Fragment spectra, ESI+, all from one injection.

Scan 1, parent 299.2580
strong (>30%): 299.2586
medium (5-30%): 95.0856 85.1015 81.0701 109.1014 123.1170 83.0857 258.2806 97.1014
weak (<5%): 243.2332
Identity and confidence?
Composition C18H35O3+; not identified further. Possibly formed in the source. Retention time: 399 s.
Peak assignments: 81.0701: C6H9+; 83.0857: C6H11+; 85.1015: C6H13+; 95.0856: C7H11+; 97.1014: C7H13+; 109.1014: C8H13+; 123.1170: C9H15+; 243.2332: C15H31O2+ loss of C3H4O; 299.2586: C18H35O3+ (precursor)

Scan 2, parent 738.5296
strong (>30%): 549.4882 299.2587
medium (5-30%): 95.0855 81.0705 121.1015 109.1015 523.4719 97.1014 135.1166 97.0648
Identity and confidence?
Fragments are those of a phosphatidylglycerol (or its isomer BMP). Mass fits PG 32:1, C38H73O10P, as [M+NH4]+. Retention time: 399 s.
Peak assignments: 81.0705: C6H9+; 95.0855: C7H11+; 97.0648: C6H9O+; 97.1014: C7H13+; 109.1015: C8H13+; 121.1015: C9H13+; 135.1166: C10H15+; 299.2587: C18H35O3+; 523.4719: C33H63O4+; 549.4882: C35H65O4+

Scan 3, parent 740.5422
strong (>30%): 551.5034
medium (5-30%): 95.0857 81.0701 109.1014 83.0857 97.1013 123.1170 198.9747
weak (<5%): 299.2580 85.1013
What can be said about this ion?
phosphatidylglycerol (or its isomer BMP); PG 32:0; C38H75O10P; [M+NH4]+. Sum composition; the individual chains are not resolved. Retention time: 400 s.
Peak assignments: 81.0701: C6H9+; 83.0857: C6H11+; 85.1013: C6H13+; 95.0857: C7H11+; 97.1013: C7H13+; 109.1014: C8H13+; 123.1170: C9H15+; 299.2580: C18H35O3+; 551.5034: C35H67O4+

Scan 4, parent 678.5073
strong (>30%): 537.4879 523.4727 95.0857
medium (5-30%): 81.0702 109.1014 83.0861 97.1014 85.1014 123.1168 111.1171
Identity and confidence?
Lipid: PE 31:0 (C36H72NO8P, [M+H]+). Retention time: 401 s.
Peak assignments: 81.0702: C6H9+; 83.0861: C6H11+; 85.1014: C6H13+; 95.0857: C7H11+; 97.1014: C7H13+; 109.1014: C8H13+; 111.1171: C8H15+; 123.1168: C9H15+; 523.4727: C33H63O4+; 537.4879: C34H65O4+

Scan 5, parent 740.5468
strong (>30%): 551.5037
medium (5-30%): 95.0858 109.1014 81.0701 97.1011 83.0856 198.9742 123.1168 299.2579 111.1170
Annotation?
phosphatidylglycerol (or its isomer BMP); PG 32:0; C38H75O10P; [M+NH4]+. Only the total of carbons and double bonds is known. Retention time: 401 s.
Peak assignments: 81.0701: C6H9+; 83.0856: C6H11+; 95.0858: C7H11+; 97.1011: C7H13+; 109.1014: C8H13+; 111.1170: C8H15+; 123.1168: C9H15+; 299.2579: C18H35O3+; 551.5037: C35H67O4+

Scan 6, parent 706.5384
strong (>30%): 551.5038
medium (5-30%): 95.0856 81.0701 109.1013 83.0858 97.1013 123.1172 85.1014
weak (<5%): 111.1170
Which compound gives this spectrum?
Composition C38H77NO8P+; not identified further. Likely class: Glycerophospholipids. Retention time: 402 s.
Peak assignments: 81.0701: C6H9+; 83.0858: C6H11+; 85.1014: C6H13+; 95.0856: C7H11+; 97.1013: C7H13+; 109.1013: C8H13+; 111.1170: C8H15+; 123.1172: C9H15+; 551.5038: C35H67O4+

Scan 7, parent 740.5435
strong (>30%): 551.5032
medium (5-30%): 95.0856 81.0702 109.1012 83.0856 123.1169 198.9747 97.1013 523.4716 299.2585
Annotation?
Level 3: PG 32:0 | C38H75O10P | [M+NH4]+. Retention time: 402 s.
Peak assignments: 81.0702: C6H9+; 83.0856: C6H11+; 95.0856: C7H11+; 97.1013: C7H13+; 109.1012: C8H13+; 123.1169: C9H15+; 299.2585: C18H35O3+; 523.4716: C33H63O4+; 551.5032: C35H67O4+

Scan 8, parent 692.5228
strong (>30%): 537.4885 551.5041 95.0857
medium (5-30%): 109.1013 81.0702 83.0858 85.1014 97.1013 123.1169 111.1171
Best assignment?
phosphatidylethanolamine; PE 32:0; C37H74NO8P; [M+H]+. Retention time: 403 s.
Peak assignments: 81.0702: C6H9+; 83.0858: C6H11+; 85.1014: C6H13+; 95.0857: C7H11+; 97.1013: C7H13+; 109.1013: C8H13+; 111.1171: C8H15+; 123.1169: C9H15+; 537.4885: C34H65O4+; 551.5041: C35H67O4+

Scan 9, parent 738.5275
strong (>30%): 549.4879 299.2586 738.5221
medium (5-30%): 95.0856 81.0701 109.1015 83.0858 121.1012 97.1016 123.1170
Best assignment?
Level 3: PG 32:1 | C38H73O10P | [M+NH4]+. Retention time: 404 s.
Peak assignments: 81.0701: C6H9+; 83.0858: C6H11+; 95.0856: C7H11+; 97.1016: C7H13+; 109.1015: C8H13+; 121.1012: C9H13+; 123.1170: C9H15+; 299.2586: C18H35O3+; 549.4879: C35H65O4+; 738.5221: C38H77NO10P+ (precursor)

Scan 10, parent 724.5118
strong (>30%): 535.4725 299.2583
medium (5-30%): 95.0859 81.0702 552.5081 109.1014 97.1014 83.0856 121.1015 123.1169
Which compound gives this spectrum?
phosphatidylglycerol (or its isomer BMP); PG 31:1; C37H71O10P; [M+NH4]+. Retention time: 405 s.
Peak assignments: 81.0702: C6H9+; 83.0856: C6H11+; 95.0859: C7H11+; 97.1014: C7H13+; 109.1014: C8H13+; 121.1015: C9H13+; 123.1169: C9H15+; 299.2583: C18H35O3+; 535.4725: C34H63O4+

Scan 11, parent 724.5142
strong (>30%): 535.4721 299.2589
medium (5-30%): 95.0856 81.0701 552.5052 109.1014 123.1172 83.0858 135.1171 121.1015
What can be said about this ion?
Level 3: PG 31:1 | C37H71O10P | [M+NH4]+. Only the total of carbons and double bonds is known. Retention time: 406 s.
Peak assignments: 81.0701: C6H9+; 83.0858: C6H11+; 95.0856: C7H11+; 109.1014: C8H13+; 121.1015: C9H13+; 123.1172: C9H15+; 135.1171: C10H15+; 299.2589: C18H35O3+; 535.4721: C34H63O4+

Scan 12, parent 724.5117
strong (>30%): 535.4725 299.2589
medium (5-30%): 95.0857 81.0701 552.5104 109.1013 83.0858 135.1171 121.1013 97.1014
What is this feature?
Level 3: PG 31:1 | C37H71O10P | [M+NH4]+. Retention time: 407 s.
Peak assignments: 81.0701: C6H9+; 83.0858: C6H11+; 95.0857: C7H11+; 97.1014: C7H13+; 109.1013: C8H13+; 121.1013: C9H13+; 135.1171: C10H15+; 299.2589: C18H35O3+; 535.4725: C34H63O4+

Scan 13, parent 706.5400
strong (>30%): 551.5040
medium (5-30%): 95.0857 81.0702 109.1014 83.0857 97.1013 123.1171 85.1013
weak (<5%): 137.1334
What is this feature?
Composition C38H77NO8P+; not identified further. Likely class: Glycerophospholipids. Retention time: 407 s.
Peak assignments: 81.0702: C6H9+; 83.0857: C6H11+; 85.1013: C6H13+; 95.0857: C7H11+; 97.1013: C7H13+; 109.1014: C8H13+; 123.1171: C9H15+; 137.1334: C10H17+; 551.5040: C35H67O4+

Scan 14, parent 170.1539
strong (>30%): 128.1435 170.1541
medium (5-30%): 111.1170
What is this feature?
Likely formula C10H19NO ([M+H]+, ion C10H20NO+). Retention time: 408 s.
Peak assignments: 111.1170: C8H15+ loss of C2H5NO; 128.1435: C8H18N+ loss of C2H2O; 170.1541: C10H20NO+ (precursor)

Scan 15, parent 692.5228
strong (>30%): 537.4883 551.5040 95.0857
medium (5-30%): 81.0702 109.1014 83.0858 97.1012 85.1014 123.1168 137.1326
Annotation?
PE 32:0, C37H74NO8P, [M+H]+; phosphatidylethanolamine by its class-specific fragments. Retention time: 408 s.
Peak assignments: 81.0702: C6H9+; 83.0858: C6H11+; 85.1014: C6H13+; 95.0857: C7H11+; 97.1012: C7H13+; 109.1014: C8H13+; 123.1168: C9H15+; 137.1326: C10H17+; 537.4883: C34H65O4+; 551.5040: C35H67O4+

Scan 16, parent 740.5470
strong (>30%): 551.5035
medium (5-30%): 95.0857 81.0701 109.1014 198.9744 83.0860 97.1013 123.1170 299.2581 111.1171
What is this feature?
Level 3: PG 32:0 | C38H75O10P | [M+NH4]+. Retention time: 409 s.
Peak assignments: 81.0701: C6H9+; 83.0860: C6H11+; 95.0857: C7H11+; 97.1013: C7H13+; 109.1014: C8H13+; 111.1171: C8H15+; 123.1170: C9H15+; 299.2581: C18H35O3+; 551.5035: C35H67O4+

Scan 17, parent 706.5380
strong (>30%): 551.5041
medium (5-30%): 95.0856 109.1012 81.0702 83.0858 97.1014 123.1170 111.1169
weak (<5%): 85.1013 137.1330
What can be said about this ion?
Composition C38H77NO8P+; not identified further. Retention time: 410 s.
Peak assignments: 81.0702: C6H9+; 83.0858: C6H11+; 85.1013: C6H13+; 95.0856: C7H11+; 97.1014: C7H13+; 109.1012: C8H13+; 111.1169: C8H15+; 123.1170: C9H15+; 137.1330: C10H17+; 551.5041: C35H67O4+

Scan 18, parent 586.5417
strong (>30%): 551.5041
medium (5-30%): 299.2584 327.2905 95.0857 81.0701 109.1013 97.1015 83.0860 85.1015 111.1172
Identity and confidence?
Level 3: DG 15:0_17:0 | C35H68O5 | [M+NH4]+. Retention time: 411 s.
Peak assignments: 81.0701: C6H9+; 83.0860: C6H11+; 85.1015: C6H13+; 95.0857: C7H11+; 97.1015: C7H13+; 109.1013: C8H13+; 111.1172: C8H15+; 299.2584: C18H35O3+; 327.2905: C20H39O3+; 551.5041: C35H67O4+ loss of H2O + NH3

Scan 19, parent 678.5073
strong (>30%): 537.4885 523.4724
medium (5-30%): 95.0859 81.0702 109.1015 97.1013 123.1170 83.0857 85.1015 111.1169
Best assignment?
Level 3: PE 31:0 | C36H72NO8P | [M+H]+. Retention time: 411 s.
Peak assignments: 81.0702: C6H9+; 83.0857: C6H11+; 85.1015: C6H13+; 95.0859: C7H11+; 97.1013: C7H13+; 109.1015: C8H13+; 111.1169: C8H15+; 123.1170: C9H15+; 523.4724: C33H63O4+; 537.4885: C34H65O4+

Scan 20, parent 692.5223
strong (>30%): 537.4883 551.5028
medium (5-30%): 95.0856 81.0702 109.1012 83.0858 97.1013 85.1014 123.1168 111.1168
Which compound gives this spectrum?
Level 3: PE 32:0 | C37H74NO8P | [M+H]+. Retention time: 413 s.
Peak assignments: 81.0702: C6H9+; 83.0858: C6H11+; 85.1014: C6H13+; 95.0856: C7H11+; 97.1013: C7H13+; 109.1012: C8H13+; 111.1168: C8H15+; 123.1168: C9H15+; 537.4883: C34H65O4+; 551.5028: C35H67O4+

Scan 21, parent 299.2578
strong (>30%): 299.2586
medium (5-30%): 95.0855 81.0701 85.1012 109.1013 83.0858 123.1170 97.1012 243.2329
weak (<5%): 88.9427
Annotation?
Composition C18H35O3+; not identified further. Possibly formed in the source. Retention time: 414 s.
Peak assignments: 81.0701: C6H9+; 83.0858: C6H11+; 85.1012: C6H13+; 95.0855: C7H11+; 97.1012: C7H13+; 109.1013: C8H13+; 123.1170: C9H15+; 243.2329: C15H31O2+ loss of C3H4O; 299.2586: C18H35O3+ (precursor)

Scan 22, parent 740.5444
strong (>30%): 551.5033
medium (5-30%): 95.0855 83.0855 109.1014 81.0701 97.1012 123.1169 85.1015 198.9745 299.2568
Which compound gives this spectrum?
Level 3: PG 32:0 | C38H75O10P | [M+NH4]+. Retention time: 416 s.
Peak assignments: 81.0701: C6H9+; 83.0855: C6H11+; 85.1015: C6H13+; 95.0855: C7H11+; 97.1012: C7H13+; 109.1014: C8H13+; 123.1169: C9H15+; 551.5033: C35H67O4+

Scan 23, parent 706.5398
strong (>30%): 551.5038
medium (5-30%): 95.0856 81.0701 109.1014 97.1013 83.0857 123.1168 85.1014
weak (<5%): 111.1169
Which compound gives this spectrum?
Composition C38H77NO8P+; not identified further. Likely class: Glycerophospholipids. Retention time: 416 s.
Peak assignments: 81.0701: C6H9+; 83.0857: C6H11+; 85.1014: C6H13+; 95.0856: C7H11+; 97.1013: C7H13+; 109.1014: C8H13+; 111.1169: C8H15+; 123.1168: C9H15+; 551.5038: C35H67O4+

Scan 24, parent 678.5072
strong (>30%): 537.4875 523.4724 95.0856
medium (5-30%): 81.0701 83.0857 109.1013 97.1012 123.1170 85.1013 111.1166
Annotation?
Level 3: PE 31:0 | C36H72NO8P | [M+H]+. Retention time: 417 s.
Peak assignments: 81.0701: C6H9+; 83.0857: C6H11+; 85.1013: C6H13+; 95.0856: C7H11+; 97.1012: C7H13+; 109.1013: C8H13+; 111.1166: C8H15+; 123.1170: C9H15+; 523.4724: C33H63O4+; 537.4875: C34H65O4+

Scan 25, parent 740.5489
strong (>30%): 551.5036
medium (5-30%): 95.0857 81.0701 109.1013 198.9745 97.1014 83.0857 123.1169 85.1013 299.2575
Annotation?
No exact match. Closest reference: PG 31:1 ([M+NH4]+ 724.5123), shifted by +16.0313 (+CH4). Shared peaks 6, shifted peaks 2. So [M+NH4]+ of C38H75O10P. The link is tentative. Retention time: 418 s.
Peak assignments: 81.0701: C6H9+; 83.0857: C6H11+; 85.1013: C6H13+; 95.0857: C7H11+; 97.1014: C7H13+; 109.1013: C8H13+; 299.2575: C18H35O3+; 551.5036: C35H67O4+

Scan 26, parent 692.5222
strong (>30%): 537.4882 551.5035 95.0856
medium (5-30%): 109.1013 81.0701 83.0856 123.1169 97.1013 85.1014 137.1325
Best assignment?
Lipid: PE 32:0 (C37H74NO8P, [M+H]+). Retention time: 419 s.
Peak assignments: 81.0701: C6H9+; 83.0856: C6H11+; 85.1014: C6H13+; 95.0856: C7H11+; 97.1013: C7H13+; 109.1013: C8H13+; 123.1169: C9H15+; 137.1325: C10H17+; 537.4882: C34H65O4+; 551.5035: C35H67O4+

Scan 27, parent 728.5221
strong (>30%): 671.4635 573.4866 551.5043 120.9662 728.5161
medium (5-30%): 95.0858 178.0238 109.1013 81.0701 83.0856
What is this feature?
Likely formula C38H76NO8P ([M+Na]+, ion C38H76NNaO8P+). Retention time: 419 s.
Ranked candidates for C38H76NO8P [M+Na]+: PE-NMe(16:0/16:0), CCCCCCCCCCCCCCCC(=O)OCC(COP(=O)(O)OCCNC)OC(=O)CCCCCCCCCCCCCCC: 7%; CCCCCCCCCCCCCCCCC(=O)OCC(COP(=O)(O)OCCNC)OC(=O)CCCCCCCCCCCCCC (in silico): 6%; CCCCCCCCCCCCCCCCC(=O)OC(COC(=O)CCCCCCCCCCCCCC)COP(=O)(O)OCCNC (in silico): 3%; PE-NMe(18:0/14:0), CCCCCCCCCCCCCCCCCC(=O)OCC(COP(=O)(O)OCCNC)OC(=O)CCCCCCCCCCCCC: 3%; none of these: 81%
Peak assignments: 81.0701: C6H9+; 83.0856: C6H11+; 95.0858: C7H11+; 109.1013: C8H13+; 178.0238: C3H10NNaO4P+; 551.5043: C35H67O4+; 671.4635: C35H69NaO8P+ loss of C3H7N; 728.5161: C38H76NNaO8P+ (precursor)

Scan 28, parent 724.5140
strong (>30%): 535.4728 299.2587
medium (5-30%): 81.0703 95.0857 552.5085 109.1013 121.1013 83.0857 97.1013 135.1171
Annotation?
Level 3: PG 31:1 | C37H71O10P | [M+NH4]+. Retention time: 419 s.
Peak assignments: 81.0703: C6H9+; 83.0857: C6H11+; 95.0857: C7H11+; 97.1013: C7H13+; 109.1013: C8H13+; 121.1013: C9H13+; 135.1171: C10H15+; 299.2587: C18H35O3+; 535.4728: C34H63O4+

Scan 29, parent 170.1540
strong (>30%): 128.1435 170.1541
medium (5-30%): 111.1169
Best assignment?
Likely formula C10H19NO ([M+H]+, ion C10H20NO+). Retention time: 420 s.
Peak assignments: 111.1169: C8H15+ loss of C2H5NO; 128.1435: C8H18N+ loss of C2H2O; 170.1541: C10H20NO+ (precursor)

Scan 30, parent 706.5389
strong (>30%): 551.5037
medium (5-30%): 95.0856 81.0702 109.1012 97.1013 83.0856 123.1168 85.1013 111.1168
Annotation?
Composition C38H77NO8P+; not identified further. Retention time: 421 s.
Peak assignments: 81.0702: C6H9+; 83.0856: C6H11+; 85.1013: C6H13+; 95.0856: C7H11+; 97.1013: C7H13+; 109.1012: C8H13+; 111.1168: C8H15+; 123.1168: C9H15+; 551.5037: C35H67O4+

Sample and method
Organism: Bacillus subtilis
Instrument: Q Exactive
Study design: Bacillus subtilis variants recovered before (pre-ST) and after (post-ST) coculture with the soil fungus Setophoma terrestris were profiled by LC-MS/MS. The study asks how the metabolome changed, notably lipopeptides, and what drives the gain of antifungal activity. Many runs here (Bsub4_N) are bioactivity-guided fractions.
Preparation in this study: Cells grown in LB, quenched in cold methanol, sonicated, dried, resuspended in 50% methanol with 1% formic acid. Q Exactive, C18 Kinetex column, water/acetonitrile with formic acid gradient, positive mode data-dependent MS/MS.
Study: Bacillus-Fungus interaction IV
MassIVE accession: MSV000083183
